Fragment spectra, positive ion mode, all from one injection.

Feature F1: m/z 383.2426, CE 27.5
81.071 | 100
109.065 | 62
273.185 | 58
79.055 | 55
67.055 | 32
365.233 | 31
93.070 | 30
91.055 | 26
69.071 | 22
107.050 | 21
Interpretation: Ion C21H35O6+, likely [M+H]+ of C21H34O6; structure open.
Peak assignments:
67.055 C5H7+
69.071 C5H9+
79.055 C6H7+
81.071 C6H9+
91.055 C7H7+
93.070 C7H9+
107.050 C7H7O+
109.065 C7H9O+
273.185 C18H25O2+
365.233 C21H33O5+

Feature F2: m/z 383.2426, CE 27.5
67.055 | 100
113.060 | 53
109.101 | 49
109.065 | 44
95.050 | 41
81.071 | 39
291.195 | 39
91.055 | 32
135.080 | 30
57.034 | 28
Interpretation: The ion is C21H35O6+.
Peak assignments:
57.034 C3H5O+
67.055 C5H7+
81.071 C6H9+
91.055 C7H7+
95.050 C6H7O+
109.065 C7H9O+
109.101 C8H13+
113.060 C6H9O2+
135.080 C9H11O+

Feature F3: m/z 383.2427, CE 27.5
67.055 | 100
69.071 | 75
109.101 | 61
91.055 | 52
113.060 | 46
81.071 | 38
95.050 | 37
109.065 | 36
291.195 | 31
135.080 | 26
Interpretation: The ion is C21H35O6+.
Peak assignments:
67.055 C5H7+
69.071 C5H9+
81.071 C6H9+
91.055 C7H7+
95.050 C6H7O+
109.065 C7H9O+
109.101 C8H13+
113.060 C6H9O2+
135.080 C9H11O+

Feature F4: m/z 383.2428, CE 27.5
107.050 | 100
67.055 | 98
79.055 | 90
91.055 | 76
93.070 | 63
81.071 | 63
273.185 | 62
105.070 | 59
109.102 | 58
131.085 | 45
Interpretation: The ion is C21H35O6+.
Peak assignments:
67.055 C5H7+
79.055 C6H7+
81.071 C6H9+
91.055 C7H7+
93.070 C7H9+
105.070 C8H9+
107.050 C7H7O+
109.102 C8H13+
131.085 C10H11+
273.185 C18H25O2+

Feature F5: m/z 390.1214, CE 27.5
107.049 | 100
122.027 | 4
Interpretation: No confident match or formula.

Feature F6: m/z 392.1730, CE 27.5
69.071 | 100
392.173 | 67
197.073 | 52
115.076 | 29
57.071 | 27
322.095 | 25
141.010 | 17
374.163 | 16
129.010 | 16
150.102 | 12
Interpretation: The ion is C20H27ClN3O3+. Likely class: Phenol ethers.
Peak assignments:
57.071 C4H9+
69.071 C5H9+
115.076 C6H11O2+
129.010 C6H6ClO+
141.010 C7H6ClO+
150.102 C8H12N3+
197.073 C11H14ClO+
374.163 C20H25ClN3O2+
392.173 C20H27ClN3O3+ precursor

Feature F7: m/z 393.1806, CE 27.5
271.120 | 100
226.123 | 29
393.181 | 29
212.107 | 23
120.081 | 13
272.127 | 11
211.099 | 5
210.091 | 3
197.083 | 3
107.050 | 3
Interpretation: Unassigned.

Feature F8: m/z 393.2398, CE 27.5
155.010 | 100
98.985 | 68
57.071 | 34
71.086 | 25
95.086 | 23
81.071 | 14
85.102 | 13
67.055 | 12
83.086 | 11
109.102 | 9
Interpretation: The ion is C19H38O6P+. Likely class: Glycerophospholipids.
Possible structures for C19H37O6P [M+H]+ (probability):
CPA(16:0/0:0), CCCCCCCCCCCCCCCC(=O)OCC1COP(=O)(O)O1 (0.30)
not listed (0.70)
Peak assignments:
57.071 C4H9+
67.055 C5H7+
71.086 C5H11+
81.071 C6H9+
83.086 C6H11+
85.102 C6H13+
95.086 C7H11+
98.985 H4O4P+
109.102 C8H13+
155.010 C3H8O5P+

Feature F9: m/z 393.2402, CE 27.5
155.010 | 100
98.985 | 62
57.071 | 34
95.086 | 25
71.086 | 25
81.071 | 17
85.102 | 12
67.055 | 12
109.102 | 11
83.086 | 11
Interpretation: The ion is C19H38O6P+. Likely class: Glycerophospholipids.
Possible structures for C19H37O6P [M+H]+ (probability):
CPA(16:0/0:0), CCCCCCCCCCCCCCCC(=O)OCC1COP(=O)(O)O1 (0.30)
not listed (0.70)
Peak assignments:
57.071 C4H9+
67.055 C5H7+
71.086 C5H11+
81.071 C6H9+
83.086 C6H11+
85.102 C6H13+
95.086 C7H11+
98.985 H4O4P+
109.102 C8H13+
155.010 C3H8O5P+

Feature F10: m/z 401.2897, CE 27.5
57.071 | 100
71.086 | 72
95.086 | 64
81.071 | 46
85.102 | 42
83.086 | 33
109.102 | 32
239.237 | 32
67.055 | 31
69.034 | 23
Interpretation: The ion is C22H41O6+.
Peak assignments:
57.071 C4H9+
67.055 C5H7+
69.034 C4H5O+
71.086 C5H11+
81.071 C6H9+
83.086 C6H11+
85.102 C6H13+
95.086 C7H11+
109.102 C8H13+
239.237 C16H31O+

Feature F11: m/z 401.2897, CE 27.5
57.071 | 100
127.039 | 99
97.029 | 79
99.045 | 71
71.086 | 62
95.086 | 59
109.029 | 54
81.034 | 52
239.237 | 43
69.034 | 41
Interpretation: The ion is C22H41O6+.
Peak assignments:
57.071 C4H9+
69.034 C4H5O+
71.086 C5H11+
81.034 C5H5O+
95.086 C7H11+
97.029 C5H5O2+
99.045 C5H7O2+
109.029 C6H5O2+
127.039 C6H7O3+
239.237 C16H31O+

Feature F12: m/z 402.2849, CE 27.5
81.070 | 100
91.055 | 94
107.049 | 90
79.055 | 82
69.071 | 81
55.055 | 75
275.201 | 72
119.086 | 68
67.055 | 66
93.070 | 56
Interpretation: The ion is C21H40NO6+.
Peak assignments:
55.055 C4H7+
67.055 C5H7+
69.071 C5H9+
79.055 C6H7+
81.070 C6H9+
91.055 C7H7+
93.070 C7H9+
107.049 C7H7O+
119.086 C9H11+
275.201 C18H27O2+

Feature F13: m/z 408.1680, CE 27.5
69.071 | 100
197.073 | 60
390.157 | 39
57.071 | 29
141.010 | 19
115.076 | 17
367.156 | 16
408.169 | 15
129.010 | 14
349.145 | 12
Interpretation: Ion C20H27ClN3O4+, likely [M+H]+ of C20H26ClN3O4; structure open. Likely class: Phenol ethers.
Peak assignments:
57.071 C4H9+
69.071 C5H9+
115.076 C6H11O2+
129.010 C6H6ClO+
141.010 C7H6ClO+
197.073 C11H14ClO+
349.145 C19H24ClNO3+•
367.156 C19H26ClNO4+•
408.169 C20H27ClN3O4+ precursor

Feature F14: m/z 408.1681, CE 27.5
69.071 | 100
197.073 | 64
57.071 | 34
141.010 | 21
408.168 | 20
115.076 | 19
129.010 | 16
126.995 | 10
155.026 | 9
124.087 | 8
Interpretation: Ion C20H27ClN3O4+, likely [M+H]+ of C20H26ClN3O4; structure open. Likely class: Phenol ethers.
Peak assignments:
57.071 C4H9+
69.071 C5H9+
115.076 C6H11O2+
124.087 C6H10N3+
126.995 C6H4ClO+
129.010 C6H6ClO+
141.010 C7H6ClO+
155.026 C8H8ClO+
197.073 C11H14ClO+
408.168 C20H27ClN3O4+ precursor

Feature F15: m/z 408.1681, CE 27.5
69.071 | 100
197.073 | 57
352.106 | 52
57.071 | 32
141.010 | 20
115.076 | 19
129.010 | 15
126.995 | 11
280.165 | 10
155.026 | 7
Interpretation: Ion C20H27ClN3O4+, likely [M+H]+ of C20H26ClN3O4; structure open. Likely class: Phenol ethers.
Peak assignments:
57.071 C4H9+
69.071 C5H9+
115.076 C6H11O2+
126.995 C6H4ClO+
129.010 C6H6ClO+
141.010 C7H6ClO+
155.026 C8H8ClO+
197.073 C11H14ClO+

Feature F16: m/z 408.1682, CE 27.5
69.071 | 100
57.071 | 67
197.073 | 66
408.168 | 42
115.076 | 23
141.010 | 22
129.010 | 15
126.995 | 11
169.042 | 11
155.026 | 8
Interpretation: Ion C20H27ClN3O4+, likely [M+H]+ of C20H26ClN3O4; structure open. Likely class: Phenol ethers.
Peak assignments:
57.071 C4H9+
69.071 C5H9+
115.076 C6H11O2+
126.995 C6H4ClO+
129.010 C6H6ClO+
141.010 C7H6ClO+
155.026 C8H8ClO+
169.042 C9H10ClO+
197.073 C11H14ClO+
408.168 C20H27ClN3O4+ precursor

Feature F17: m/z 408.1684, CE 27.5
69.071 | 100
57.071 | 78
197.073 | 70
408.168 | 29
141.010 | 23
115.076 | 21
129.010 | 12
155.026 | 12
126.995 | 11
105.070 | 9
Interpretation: Ion C20H27ClN3O4+, likely [M+H]+ of C20H26ClN3O4; structure open. Likely class: Phenol ethers.
Peak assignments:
57.071 C4H9+
69.071 C5H9+
105.070 C8H9+
115.076 C6H11O2+
126.995 C6H4ClO+
129.010 C6H6ClO+
141.010 C7H6ClO+
155.026 C8H8ClO+
197.073 C11H14ClO+
408.168 C20H27ClN3O4+ precursor

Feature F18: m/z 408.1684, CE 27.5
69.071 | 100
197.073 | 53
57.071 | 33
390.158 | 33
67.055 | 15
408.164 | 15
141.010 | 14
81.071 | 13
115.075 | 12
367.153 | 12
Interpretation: Ion C20H27ClN3O4+, likely [M+H]+ of C20H26ClN3O4; structure open. Likely class: Phenol ethers.
Peak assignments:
57.071 C4H9+
67.055 C5H7+
69.071 C5H9+
81.071 C6H9+
115.075 C6H11O2+
141.010 C7H6ClO+
197.073 C11H14ClO+
390.158 C20H25ClN3O3+

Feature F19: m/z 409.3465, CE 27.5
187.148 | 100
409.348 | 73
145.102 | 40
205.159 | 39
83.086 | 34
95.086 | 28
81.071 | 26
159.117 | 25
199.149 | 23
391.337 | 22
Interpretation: The ion is C29H45O+. Likely class: Steroids and steroid derivatives.
Peak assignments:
81.071 C6H9+
83.086 C6H11+
95.086 C7H11+
145.102 C11H13+
159.117 C12H15+
187.148 C14H19+
199.149 C15H19+
205.159 C14H21O+
391.337 C29H43+
409.348 C29H45O+ precursor

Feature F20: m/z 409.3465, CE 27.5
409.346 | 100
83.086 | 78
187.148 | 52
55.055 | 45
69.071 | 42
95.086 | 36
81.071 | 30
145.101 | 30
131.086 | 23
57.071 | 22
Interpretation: The ion is C29H45O+. Likely class: Steroids and steroid derivatives.
Peak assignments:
55.055 C4H7+
57.071 C4H9+
69.071 C5H9+
81.071 C6H9+
83.086 C6H11+
95.086 C7H11+
131.086 C10H11+
145.101 C11H13+
187.148 C14H19+
409.346 C29H45O+ precursor

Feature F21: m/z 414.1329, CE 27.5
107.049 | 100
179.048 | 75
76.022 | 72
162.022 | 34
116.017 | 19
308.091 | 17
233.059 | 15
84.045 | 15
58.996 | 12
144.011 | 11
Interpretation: [M+H]+ of S-(4-Hydroxybenzyl)glutathione (C17H23N3O7S); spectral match. NC(CCC(=O)NC(CSCc1ccc(O)cc1)C(=O)NCC(=O)O)C(=O)O The spectrum does not separate it from C=CC=CC=CC(=O)NC(CCC(=O)NC(CS)C(=O)NCC(=O)O)C(=O)O.
Peak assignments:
58.996 C2H3S+
76.022 C2H6NS+
84.045 C4H6NO+
107.049 C7H7O+
116.017 C4H6NOS+
144.011 C5H6NO2S+
162.022 C5H8NO3S+
179.048 C5H11N2O3S+
233.059 C8H13N2O4S+
308.091 C10H18N3O6S+

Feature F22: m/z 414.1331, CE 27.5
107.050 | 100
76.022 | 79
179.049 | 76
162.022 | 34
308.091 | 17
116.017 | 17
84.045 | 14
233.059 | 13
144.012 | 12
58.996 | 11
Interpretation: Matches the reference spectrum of S-(4-Hydroxybenzyl)glutathione. Formula C17H23N3O7S, ion [M+H]+, structure NC(CCC(=O)NC(CSCc1ccc(O)cc1)C(=O)NCC(=O)O)C(=O)O. The spectrum does not separate it from C=CC=CC=CC(=O)NC(CCC(=O)NC(CS)C(=O)NCC(=O)O)C(=O)O.
Peak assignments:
58.996 C2H3S+
76.022 C2H6NS+
84.045 C4H6NO+
107.050 C7H7O+
116.017 C4H6NOS+
144.012 C5H6NO2S+
162.022 C5H8NO3S+
179.049 C5H11N2O3S+
308.091 C10H18N3O6S+

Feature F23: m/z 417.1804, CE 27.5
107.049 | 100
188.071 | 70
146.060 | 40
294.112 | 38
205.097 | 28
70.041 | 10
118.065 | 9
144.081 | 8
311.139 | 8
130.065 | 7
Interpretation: Ion C25H25N2O4+, likely [M+H]+ of C25H24N2O4; structure open.
Peak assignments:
107.049 C7H7O+
118.065 C8H8N+
130.065 C9H8N+
144.081 C10H10N+
146.060 C9H8NO+
188.071 C11H10NO2+
205.097 C11H13N2O2+

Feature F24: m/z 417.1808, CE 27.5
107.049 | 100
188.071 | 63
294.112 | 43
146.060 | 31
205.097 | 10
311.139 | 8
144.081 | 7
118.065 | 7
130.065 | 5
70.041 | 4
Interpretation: Ion C25H25N2O4+, likely [M+H]+ of C25H24N2O4; structure open.
Peak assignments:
107.049 C7H7O+
118.065 C8H8N+
130.065 C9H8N+
144.081 C10H10N+
146.060 C9H8NO+
188.071 C11H10NO2+
205.097 C11H13N2O2+
311.139 C18H19N2O3+

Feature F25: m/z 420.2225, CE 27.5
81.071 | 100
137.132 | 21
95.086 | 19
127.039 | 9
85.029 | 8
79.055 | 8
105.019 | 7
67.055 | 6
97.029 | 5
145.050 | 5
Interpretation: Ion C19H34NO9+, likely [M+NH4]+ of C19H30O9; structure open.
Possible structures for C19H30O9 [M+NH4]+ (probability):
CC(C)=CCCC(C)=CCOC1OC(COC(=O)CC(=O)O)C(O)C(O)C1O (0.20)
C=CC(C)(CCC=C(C)C)OC1OC(COC(=O)CC(=O)O)C(O)C(O)C1O (0.16)
not listed (0.64)
Peak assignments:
67.055 C5H7+
79.055 C6H7+
81.071 C6H9+
85.029 C4H5O2+
95.086 C7H11+
97.029 C5H5O2+
105.019 C3H5O4+
127.039 C6H7O3+
137.132 C10H17+
145.050 C6H9O4+

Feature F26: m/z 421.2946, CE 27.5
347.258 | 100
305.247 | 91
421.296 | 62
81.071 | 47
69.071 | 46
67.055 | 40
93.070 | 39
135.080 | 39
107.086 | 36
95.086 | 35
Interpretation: The ion is C25H41O5+.
Peak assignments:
67.055 C5H7+
69.071 C5H9+
81.071 C6H9+
93.070 C7H9+
95.086 C7H11+
107.086 C8H11+
135.080 C9H11O+
347.258 C22H35O3+
421.296 C25H41O5+ precursor

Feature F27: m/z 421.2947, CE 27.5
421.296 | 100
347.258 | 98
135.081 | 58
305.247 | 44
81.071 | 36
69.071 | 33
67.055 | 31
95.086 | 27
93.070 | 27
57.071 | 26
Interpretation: The ion is C25H41O5+.
Peak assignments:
57.071 C4H9+
67.055 C5H7+
69.071 C5H9+
81.071 C6H9+
93.070 C7H9+
95.086 C7H11+
135.081 C9H11O+
305.247 C20H33O2+
347.258 C22H35O3+
421.296 C25H41O5+ precursor

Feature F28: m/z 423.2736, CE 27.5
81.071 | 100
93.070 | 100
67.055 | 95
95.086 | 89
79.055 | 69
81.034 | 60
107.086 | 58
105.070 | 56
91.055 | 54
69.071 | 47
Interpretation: The ion is C24H39O6+.
Peak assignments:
67.055 C5H7+
69.071 C5H9+
79.055 C6H7+
81.034 C5H5O+
81.071 C6H9+
91.055 C7H7+
93.070 C7H9+
95.086 C7H11+
105.070 C8H9+
107.086 C8H11+

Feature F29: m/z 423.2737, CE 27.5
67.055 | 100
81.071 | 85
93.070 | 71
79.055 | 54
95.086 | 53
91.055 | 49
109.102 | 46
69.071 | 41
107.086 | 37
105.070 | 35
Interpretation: The ion is C24H39O6+.
Peak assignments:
67.055 C5H7+
69.071 C5H9+
79.055 C6H7+
81.071 C6H9+
91.055 C7H7+
93.070 C7H9+
95.086 C7H11+
105.070 C8H9+
107.086 C8H11+
109.102 C8H13+

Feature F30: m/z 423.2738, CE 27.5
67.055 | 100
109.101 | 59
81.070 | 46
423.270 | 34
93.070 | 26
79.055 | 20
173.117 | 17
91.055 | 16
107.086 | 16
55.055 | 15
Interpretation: The ion is C24H39O6+.
Peak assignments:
55.055 C4H7+
67.055 C5H7+
79.055 C6H7+
81.070 C6H9+
91.055 C7H7+
93.070 C7H9+
107.086 C8H11+
109.101 C8H13+
173.117 C9H17O3+

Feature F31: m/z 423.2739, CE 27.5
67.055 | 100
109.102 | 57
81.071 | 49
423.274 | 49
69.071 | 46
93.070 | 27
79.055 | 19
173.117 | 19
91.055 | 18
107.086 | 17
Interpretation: The ion is C24H39O6+. Likely class: Fatty Acyls.
Peak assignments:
67.055 C5H7+
69.071 C5H9+
79.055 C6H7+
81.071 C6H9+
91.055 C7H7+
93.070 C7H9+
107.086 C8H11+
109.102 C8H13+
173.117 C9H17O3+
423.274 C24H39O6+ precursor

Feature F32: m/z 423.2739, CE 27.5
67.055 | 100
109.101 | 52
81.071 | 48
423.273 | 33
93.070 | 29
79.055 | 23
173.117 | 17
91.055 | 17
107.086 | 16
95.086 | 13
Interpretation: The ion is C24H39O6+.
Peak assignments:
67.055 C5H7+
79.055 C6H7+
81.071 C6H9+
91.055 C7H7+
93.070 C7H9+
95.086 C7H11+
107.086 C8H11+
109.101 C8H13+
173.117 C9H17O3+
423.273 C24H39O6+ precursor

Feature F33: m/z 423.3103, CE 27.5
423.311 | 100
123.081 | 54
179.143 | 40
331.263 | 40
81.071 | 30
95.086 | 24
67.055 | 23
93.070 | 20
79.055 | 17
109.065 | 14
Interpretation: Ion C25H43O5+, likely [M+H]+ of C25H42O5; structure open.
Possible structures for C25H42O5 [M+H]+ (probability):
CCCCCc1oc(C=CCCCCCCCCC(=O)OCC(O)CO)c(C)c1C (in silico) (0.16)
not listed (0.84)
Peak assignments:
67.055 C5H7+
79.055 C6H7+
81.071 C6H9+
93.070 C7H9+
95.086 C7H11+
109.065 C7H9O+
123.081 C8H11O+
179.143 C12H19O+
331.263 C22H35O2+
423.311 C25H43O5+ precursor

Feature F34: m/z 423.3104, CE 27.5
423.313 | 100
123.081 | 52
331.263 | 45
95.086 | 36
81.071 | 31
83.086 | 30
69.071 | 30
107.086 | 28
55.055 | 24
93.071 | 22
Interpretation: The ion is C25H43O5+.
Peak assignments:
55.055 C4H7+
69.071 C5H9+
81.071 C6H9+
83.086 C6H11+
93.071 C7H9+
95.086 C7H11+
107.086 C8H11+
123.081 C8H11O+
331.263 C22H35O2+
423.313 C25H43O5+ precursor

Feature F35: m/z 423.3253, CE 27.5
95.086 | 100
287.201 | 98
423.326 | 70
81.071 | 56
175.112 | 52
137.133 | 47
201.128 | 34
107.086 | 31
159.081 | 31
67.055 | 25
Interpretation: The ion is C29H43O2+.
Peak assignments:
67.055 C5H7+
81.071 C6H9+
95.086 C7H11+
107.086 C8H11+
137.133 C10H17+
159.081 C11H11O+
175.112 C12H15O+
201.128 C14H17O+
287.201 C19H27O2+
423.326 C29H43O2+ precursor

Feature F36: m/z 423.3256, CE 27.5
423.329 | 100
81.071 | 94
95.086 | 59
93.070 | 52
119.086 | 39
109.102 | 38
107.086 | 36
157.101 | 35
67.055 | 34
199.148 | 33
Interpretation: The ion is C29H43O2+.
Peak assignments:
67.055 C5H7+
81.071 C6H9+
93.070 C7H9+
95.086 C7H11+
107.086 C8H11+
109.102 C8H13+
119.086 C9H11+
157.101 C12H13+
199.148 C15H19+
423.329 C29H43O2+ precursor

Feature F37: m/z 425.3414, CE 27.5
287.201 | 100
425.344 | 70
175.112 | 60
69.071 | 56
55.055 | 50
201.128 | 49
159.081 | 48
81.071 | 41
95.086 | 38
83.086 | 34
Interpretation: The ion is C29H45O2+.
Peak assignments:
55.055 C4H7+
69.071 C5H9+
81.071 C6H9+
83.086 C6H11+
95.086 C7H11+
159.081 C11H11O+
175.112 C12H15O+
201.128 C14H17O+
287.201 C19H27O2+
425.344 C29H45O2+ precursor

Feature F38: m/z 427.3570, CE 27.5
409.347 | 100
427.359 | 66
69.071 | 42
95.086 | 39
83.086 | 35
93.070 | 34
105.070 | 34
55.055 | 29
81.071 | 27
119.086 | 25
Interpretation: The ion is C29H47O2+.
Peak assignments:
55.055 C4H7+
69.071 C5H9+
81.071 C6H9+
83.086 C6H11+
93.070 C7H9+
95.086 C7H11+
105.070 C8H9+
119.086 C9H11+
409.347 C29H45O+
427.359 C29H47O2+ precursor

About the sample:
Source given for the study: Cucurbita moschata
MS platform: Q Exactive
Data set: Reference metabolome of Cucurbita moschata, several tissues, redundant spectra removed
